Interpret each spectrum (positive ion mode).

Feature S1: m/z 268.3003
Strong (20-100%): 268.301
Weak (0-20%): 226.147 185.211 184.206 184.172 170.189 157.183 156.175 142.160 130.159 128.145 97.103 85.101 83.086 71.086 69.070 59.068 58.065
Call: Ion formula C18H38N+; adduct and structure open. Retention 35.3 min.
Annotated peaks: m/z 58.065 C3H8N+; m/z 69.070 C5H9+ (loss of C13H29N); m/z 71.086 C5H11+ (loss of C13H27N); m/z 83.086 C6H11+ (loss of C12H27N); m/z 85.101 C6H13+ (loss of C12H25N); m/z 130.159 C8H20N+ (loss of C10H18); m/z 142.160 C9H20N+ (loss of C9H18); m/z 156.175 C10H22N+ (loss of C8H16); m/z 184.206 C12H26N+ (loss of C6H12); m/z 268.301 C18H38N+ precursor

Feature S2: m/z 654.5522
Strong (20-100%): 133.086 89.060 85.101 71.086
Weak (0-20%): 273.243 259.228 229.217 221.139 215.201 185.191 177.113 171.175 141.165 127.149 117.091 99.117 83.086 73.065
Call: Likely formula C35H72O9 ([M+NH4]+, ion C35H76NO9+). Retention 35.3 min.
Ranked candidates for C35H72O9 [M+NH4]+: CCCCCCCCCCOCCOCCOCCOCCOCCOCCOCCOCCOCCCCCCCCC (in silico): 0.16; other: 0.84
Annotated peaks: m/z 71.086 C5H11+; m/z 73.065 C4H9O+; m/z 83.086 C6H11+; m/z 85.101 C6H13+; m/z 99.117 C7H15+; m/z 117.091 C6H13O2+; m/z 127.149 C9H19+; m/z 141.165 C10H21+; m/z 171.175 C11H23O+; m/z 185.191 C12H25O+; m/z 215.201 C13H27O2+; m/z 229.217 C14H29O2+; m/z 259.228 C15H31O3+; m/z 273.243 C16H33O3+

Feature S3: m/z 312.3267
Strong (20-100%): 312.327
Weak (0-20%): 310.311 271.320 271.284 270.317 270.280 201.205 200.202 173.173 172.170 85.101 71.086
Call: Likely formula C20H41NO ([M+H]+, ion C20H42NO+). Retention 35.6 min.
Ranked candidates for C20H41NO [M+H]+: N-decyl-N-octylacetamide, CCCCCCCCCCN(CCCCCCCC)C(C)=O: 0.10; other: 0.90
Annotated peaks: m/z 71.086 C5H11+; m/z 85.101 C6H13+; m/z 172.170 C10H22NO+ (loss of C10H20); m/z 200.202 C12H26NO+ (loss of C8H16); m/z 270.280 C17H36NO+ (loss of C3H6); m/z 270.317 C18H40N+ (loss of C2H2O); m/z 312.327 C20H42NO+ precursor

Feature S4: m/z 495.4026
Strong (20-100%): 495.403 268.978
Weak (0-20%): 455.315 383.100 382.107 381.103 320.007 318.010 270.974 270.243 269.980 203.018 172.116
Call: No annotation. Retention 35.6 min.

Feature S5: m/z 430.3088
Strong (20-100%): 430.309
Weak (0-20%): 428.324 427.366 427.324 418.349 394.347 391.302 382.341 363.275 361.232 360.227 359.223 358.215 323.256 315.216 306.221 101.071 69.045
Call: Unknown. Retention 36.1 min.

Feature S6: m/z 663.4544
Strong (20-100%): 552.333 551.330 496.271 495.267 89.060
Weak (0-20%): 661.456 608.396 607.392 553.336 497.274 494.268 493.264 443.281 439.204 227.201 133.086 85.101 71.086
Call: [M+H]+ of C42H63O4P. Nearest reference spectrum Tris(2,4-di-tert-butylphenyl)phosphate, CC(C)(C)c1ccc(OP(=O)(Oc2ccc(C(C)(C)C)cc2C(C)(C)C)Oc2ccc(C(C)(C)C)cc2C(C)(C)C)c(C(C)(C)C)c1; the fit is partial, so an isomer is as likely. Retention 36.7 min.
Annotated peaks: m/z 439.204 C26H32O4P+; m/z 495.267 C30H40O4P+ (loss of C12H24); m/z 551.330 C34H48O4P+ (loss of C8H16); m/z 607.392 C38H56O4P+ (loss of C4H8)

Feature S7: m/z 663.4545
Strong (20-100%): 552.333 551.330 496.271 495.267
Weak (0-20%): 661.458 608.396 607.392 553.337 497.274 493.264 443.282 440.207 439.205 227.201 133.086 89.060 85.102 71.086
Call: [M+H]+ of C42H63O4P. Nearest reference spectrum Tris(2,4-di-tert-butylphenyl)phosphate, CC(C)(C)c1ccc(OP(=O)(Oc2ccc(C(C)(C)C)cc2C(C)(C)C)Oc2ccc(C(C)(C)C)cc2C(C)(C)C)c(C(C)(C)C)c1; the fit is partial, so an isomer is as likely. Retention 36.7 min.
Annotated peaks: m/z 439.205 C26H32O4P+; m/z 495.267 C30H40O4P+ (loss of C12H24); m/z 551.330 C34H48O4P+ (loss of C8H16); m/z 607.392 C38H56O4P+ (loss of C4H8)

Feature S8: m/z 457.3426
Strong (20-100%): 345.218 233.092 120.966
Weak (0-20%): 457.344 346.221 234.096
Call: Tris(2-ethylhexyl)phosphate, C24H51O4P, [M+Na]+, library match (level 2). SMILES CCCCC(CC)COP(=O)(OCC(CC)CCCC)OCC(CC)CCCC. Retention 37.0 min.
Annotated peaks: m/z 233.092 C8H19NaO4P+; m/z 345.218 C16H35NaO4P+ (loss of C8H16); m/z 457.344 C24H51NaO4P+ precursor

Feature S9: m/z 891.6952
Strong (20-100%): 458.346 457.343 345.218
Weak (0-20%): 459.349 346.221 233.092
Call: Ion formula C48H102NaO8P2+; adduct and structure open. Likely class: Organic phosphoric acids and derivatives. Retention 37.1 min.
Annotated peaks: m/z 233.092 C8H19NaO4P+

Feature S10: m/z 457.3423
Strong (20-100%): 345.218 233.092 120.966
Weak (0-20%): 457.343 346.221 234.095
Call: [M+Na]+, C24H51O4P, CCCCC(CC)COP(=O)(OCC(CC)CCCC)OCC(CC)CCCC, Tris(2-ethylhexyl)phosphate [level 2] Co-elutes with S9, which gives this ion as a fragment: possibly formed in the source. Retention 37.1 min.
Annotated peaks: m/z 233.092 C8H19NaO4P+; m/z 345.218 C16H35NaO4P+ (loss of C8H16); m/z 457.343 C24H51NaO4P+ precursor

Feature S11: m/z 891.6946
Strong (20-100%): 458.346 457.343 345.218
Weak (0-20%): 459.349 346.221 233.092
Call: Ion formula C48H102NaO8P2+; adduct and structure open. Retention 37.1 min.
Annotated peaks: m/z 233.092 C8H19NaO4P+

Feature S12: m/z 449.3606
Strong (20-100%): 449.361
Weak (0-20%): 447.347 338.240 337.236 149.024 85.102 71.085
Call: Likely formula C26H50O4 ([M+Na]+, ion C26H50NaO4+). Retention 37.4 min.
Ranked candidates for C26H50O4 [M+Na]+: bis (2ethylhexyl) sebacate, CCCCC(CC)COC(=O)CCCCCCCCC(=O)OCC(CC)CCCC: 0.19; Dioctyl sebacate, CCCCCCCCOC(=O)CCCCCCCCC(=O)OCCCCCCCC: 0.10; bis(6-methylheptyl) decanedioate, CC(C)CCCCCOC(=O)CCCCCCCCC(=O)OCCCCCC(C)C: 0.08; other: 0.63
Annotated peaks: m/z 71.085 C5H11+; m/z 85.102 C6H13+; m/z 337.236 C18H34NaO4+ (loss of C8H16); m/z 449.361 C26H50NaO4+ precursor

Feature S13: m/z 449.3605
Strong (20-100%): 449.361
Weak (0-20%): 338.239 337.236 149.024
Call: Likely formula C26H50O4 ([M+Na]+, ion C26H50NaO4+). Retention 37.4 min.
Ranked candidates for C26H50O4 [M+Na]+: bis (2ethylhexyl) sebacate, CCCCC(CC)COC(=O)CCCCCCCCC(=O)OCC(CC)CCCC: 0.19; Dioctyl sebacate, CCCCCCCCOC(=O)CCCCCCCCC(=O)OCCCCCCCC: 0.10; bis(6-methylheptyl) decanedioate, CC(C)CCCCCOC(=O)CCCCCCCCC(=O)OCCCCCC(C)C: 0.08; other: 0.63
Annotated peaks: m/z 337.236 C18H34NaO4+ (loss of C8H16); m/z 449.361 C26H50NaO4+ precursor

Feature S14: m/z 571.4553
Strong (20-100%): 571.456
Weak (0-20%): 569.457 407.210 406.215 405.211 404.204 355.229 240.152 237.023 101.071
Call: No annotation. Retention 37.6 min.

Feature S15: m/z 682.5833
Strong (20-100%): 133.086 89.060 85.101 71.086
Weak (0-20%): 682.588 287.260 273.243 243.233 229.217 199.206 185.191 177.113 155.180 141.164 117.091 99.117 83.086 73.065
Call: Likely formula C37H76O9 ([M+NH4]+, ion C37H80NO9+). Retention 38.1 min.
Ranked candidates for C37H76O9 [M+NH4]+: CCCCCCCCCCCOCCOCCOCCOCCOCCOCCOCCOCCOCCCCCCCCCC (in silico): 0.12; other: 0.88
Annotated peaks: m/z 71.086 C5H11+; m/z 73.065 C4H9O+; m/z 83.086 C6H11+; m/z 85.101 C6H13+; m/z 99.117 C7H15+; m/z 117.091 C6H13O2+; m/z 141.164 C10H21+; m/z 155.180 C11H23+; m/z 185.191 C12H25O+; m/z 199.206 C13H27O+; m/z 229.217 C14H29O2+; m/z 243.233 C15H31O2+; m/z 273.243 C16H33O3+; m/z 287.260 C17H35O3+; m/z 682.588 C37H80NO9+ precursor

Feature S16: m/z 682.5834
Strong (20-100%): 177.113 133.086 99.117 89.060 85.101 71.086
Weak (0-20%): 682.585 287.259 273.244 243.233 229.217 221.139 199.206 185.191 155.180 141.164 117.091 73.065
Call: Likely formula C37H76O9 ([M+NH4]+, ion C37H80NO9+). Retention 38.1 min.
Ranked candidates for C37H76O9 [M+NH4]+: CCCCCCCCCCCOCCOCCOCCOCCOCCOCCOCCOCCOCCCCCCCCCC (in silico): 0.12; other: 0.88
Annotated peaks: m/z 71.086 C5H11+; m/z 73.065 C4H9O+; m/z 85.101 C6H13+; m/z 99.117 C7H15+; m/z 117.091 C6H13O2+; m/z 141.164 C10H21+; m/z 155.180 C11H23+; m/z 185.191 C12H25O+; m/z 199.206 C13H27O+; m/z 229.217 C14H29O2+; m/z 243.233 C15H31O2+; m/z 273.244 C16H33O3+; m/z 287.259 C17H35O3+; m/z 682.585 C37H80NO9+ precursor

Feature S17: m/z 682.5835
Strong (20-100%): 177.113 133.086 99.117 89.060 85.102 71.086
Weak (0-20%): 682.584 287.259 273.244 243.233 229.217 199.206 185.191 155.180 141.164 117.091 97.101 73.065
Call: Likely formula C37H76O9 ([M+NH4]+, ion C37H80NO9+). Retention 38.1 min.
Ranked candidates for C37H76O9 [M+NH4]+: CCCCCCCCCCCOCCOCCOCCOCCOCCOCCOCCOCCOCCCCCCCCCC (in silico): 0.12; other: 0.88
Annotated peaks: m/z 71.086 C5H11+; m/z 73.065 C4H9O+; m/z 85.102 C6H13+; m/z 97.101 C7H13+; m/z 99.117 C7H15+; m/z 117.091 C6H13O2+; m/z 141.164 C10H21+; m/z 155.180 C11H23+; m/z 185.191 C12H25O+; m/z 199.206 C13H27O+; m/z 229.217 C14H29O2+; m/z 243.233 C15H31O2+; m/z 273.244 C16H33O3+; m/z 287.259 C17H35O3+; m/z 682.584 C37H80NO9+ precursor

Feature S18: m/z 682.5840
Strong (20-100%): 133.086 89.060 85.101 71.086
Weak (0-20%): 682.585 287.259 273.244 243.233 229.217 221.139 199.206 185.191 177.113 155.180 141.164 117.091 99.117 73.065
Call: Likely formula C37H76O9 ([M+NH4]+, ion C37H80NO9+). Likely class: Organooxygen compounds. Retention 38.2 min.
Ranked candidates for C37H76O9 [M+NH4]+: CCCCCCCCCCCOCCOCCOCCOCCOCCOCCOCCOCCOCCCCCCCCCC (in silico): 0.12; other: 0.88
Annotated peaks: m/z 71.086 C5H11+; m/z 73.065 C4H9O+; m/z 85.101 C6H13+; m/z 99.117 C7H15+; m/z 117.091 C6H13O2+; m/z 141.164 C10H21+; m/z 155.180 C11H23+; m/z 185.191 C12H25O+; m/z 199.206 C13H27O+; m/z 229.217 C14H29O2+; m/z 243.233 C15H31O2+; m/z 273.244 C16H33O3+; m/z 287.259 C17H35O3+; m/z 682.585 C37H80NO9+ precursor

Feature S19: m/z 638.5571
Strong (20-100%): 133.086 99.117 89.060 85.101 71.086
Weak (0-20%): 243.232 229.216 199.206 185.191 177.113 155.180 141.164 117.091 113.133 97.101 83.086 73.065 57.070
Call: Likely formula C35H72O8 ([M+NH4]+, ion C35H76NO8+). Retention 38.4 min.
Ranked candidates for C35H72O8 [M+NH4]+: CCCCCCCCCCCOCCOCCOCCOCCOCCOCCOCCOCCCCCCCCCC (in silico): 0.13; other: 0.87
Annotated peaks: m/z 57.070 C4H9+; m/z 71.086 C5H11+; m/z 73.065 C4H9O+; m/z 83.086 C6H11+; m/z 85.101 C6H13+; m/z 97.101 C7H13+; m/z 99.117 C7H15+; m/z 113.133 C8H17+; m/z 117.091 C6H13O2+; m/z 141.164 C10H21+; m/z 155.180 C11H23+; m/z 185.191 C12H25O+; m/z 199.206 C13H27O+; m/z 229.216 C14H29O2+; m/z 243.232 C15H31O2+

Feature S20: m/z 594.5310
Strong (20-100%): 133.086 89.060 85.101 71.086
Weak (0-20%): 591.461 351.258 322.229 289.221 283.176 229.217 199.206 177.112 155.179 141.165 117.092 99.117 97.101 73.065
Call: Likely formula C33H68O7 ([M+NH4]+, ion C33H72NO7+). Retention 38.6 min.
Ranked candidates for C33H68O7 [M+NH4]+: CCCCCCCCCCCOCCOCCOCCOCCOCCOCCOCCCCCCCCCC (in silico): 0.12; other: 0.88
Annotated peaks: m/z 71.086 C5H11+; m/z 73.065 C4H9O+; m/z 85.101 C6H13+; m/z 97.101 C7H13+; m/z 99.117 C7H15+; m/z 117.092 C6H13O2+; m/z 141.165 C10H21+; m/z 155.179 C11H23+; m/z 199.206 C13H27O+; m/z 229.217 C14H29O2+; m/z 283.176 C12H27O7+

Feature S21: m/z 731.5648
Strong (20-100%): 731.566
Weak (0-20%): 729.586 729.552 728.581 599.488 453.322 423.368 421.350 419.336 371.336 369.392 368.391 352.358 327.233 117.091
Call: Unknown. Retention 38.7 min.

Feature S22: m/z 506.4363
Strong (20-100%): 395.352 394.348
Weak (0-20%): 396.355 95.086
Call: Unassigned. Retention 39.0 min.

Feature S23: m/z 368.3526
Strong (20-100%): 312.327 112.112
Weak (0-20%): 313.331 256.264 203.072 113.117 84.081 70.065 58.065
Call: Likely formula C23H45NO2 ([M+H]+, ion C23H46NO2+). Retention 39.3 min.
Annotated peaks: m/z 58.065 C3H8N+; m/z 70.065 C4H8N+; m/z 84.081 C5H10N+; m/z 112.112 C7H14N+; m/z 256.264 C16H34NO+ (loss of C7H12O); m/z 312.327 C20H42NO+ (loss of C3H4O)

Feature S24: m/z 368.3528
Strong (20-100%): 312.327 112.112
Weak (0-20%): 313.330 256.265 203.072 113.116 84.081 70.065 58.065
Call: Likely formula C23H45NO2 ([M+H]+, ion C23H46NO2+). Retention 39.4 min.
Annotated peaks: m/z 58.065 C3H8N+; m/z 70.065 C4H8N+; m/z 84.081 C5H10N+; m/z 112.112 C7H14N+; m/z 256.265 C16H34NO+ (loss of C7H12O); m/z 312.327 C20H42NO+ (loss of C3H4O)

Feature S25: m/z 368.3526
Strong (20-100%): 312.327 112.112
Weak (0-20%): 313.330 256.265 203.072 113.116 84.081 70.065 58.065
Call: Likely formula C23H45NO2 ([M+H]+, ion C23H46NO2+). Retention 39.4 min.
Annotated peaks: m/z 58.065 C3H8N+; m/z 70.065 C4H8N+; m/z 84.081 C5H10N+; m/z 112.112 C7H14N+; m/z 256.265 C16H34NO+ (loss of C7H12O); m/z 312.327 C20H42NO+ (loss of C3H4O)

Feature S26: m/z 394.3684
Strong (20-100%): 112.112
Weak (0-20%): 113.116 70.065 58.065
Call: Likely formula C25H47NO2 ([M+H]+, ion C25H48NO2+). Retention 39.4 min.
Annotated peaks: m/z 58.065 C3H8N+; m/z 70.065 C4H8N+; m/z 112.112 C7H14N+

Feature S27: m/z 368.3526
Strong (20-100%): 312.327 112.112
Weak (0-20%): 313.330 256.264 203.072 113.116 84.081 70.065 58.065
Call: Likely formula C23H45NO2 ([M+H]+, ion C23H46NO2+). Retention 39.5 min.
Annotated peaks: m/z 58.065 C3H8N+; m/z 70.065 C4H8N+; m/z 84.081 C5H10N+; m/z 112.112 C7H14N+; m/z 256.264 C16H34NO+ (loss of C7H12O); m/z 312.327 C20H42NO+ (loss of C3H4O)

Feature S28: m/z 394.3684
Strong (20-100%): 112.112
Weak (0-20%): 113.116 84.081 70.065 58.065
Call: Likely formula C25H47NO2 ([M+H]+, ion C25H48NO2+). Retention 39.5 min.
Annotated peaks: m/z 58.065 C3H8N+; m/z 70.065 C4H8N+; m/z 84.081 C5H10N+; m/z 112.112 C7H14N+

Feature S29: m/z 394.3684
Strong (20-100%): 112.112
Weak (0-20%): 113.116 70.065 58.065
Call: Likely formula C25H47NO2 ([M+H]+, ion C25H48NO2+). Retention 39.5 min.
Annotated peaks: m/z 58.065 C3H8N+; m/z 70.065 C4H8N+; m/z 112.112 C7H14N+

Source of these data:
Mass spectrometer: maXis
Study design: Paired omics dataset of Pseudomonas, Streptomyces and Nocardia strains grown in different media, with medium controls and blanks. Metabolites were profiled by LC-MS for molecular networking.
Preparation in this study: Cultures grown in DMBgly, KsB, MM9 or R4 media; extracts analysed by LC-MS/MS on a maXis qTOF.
This injection: medium: R4; run type: medium control
Dataset: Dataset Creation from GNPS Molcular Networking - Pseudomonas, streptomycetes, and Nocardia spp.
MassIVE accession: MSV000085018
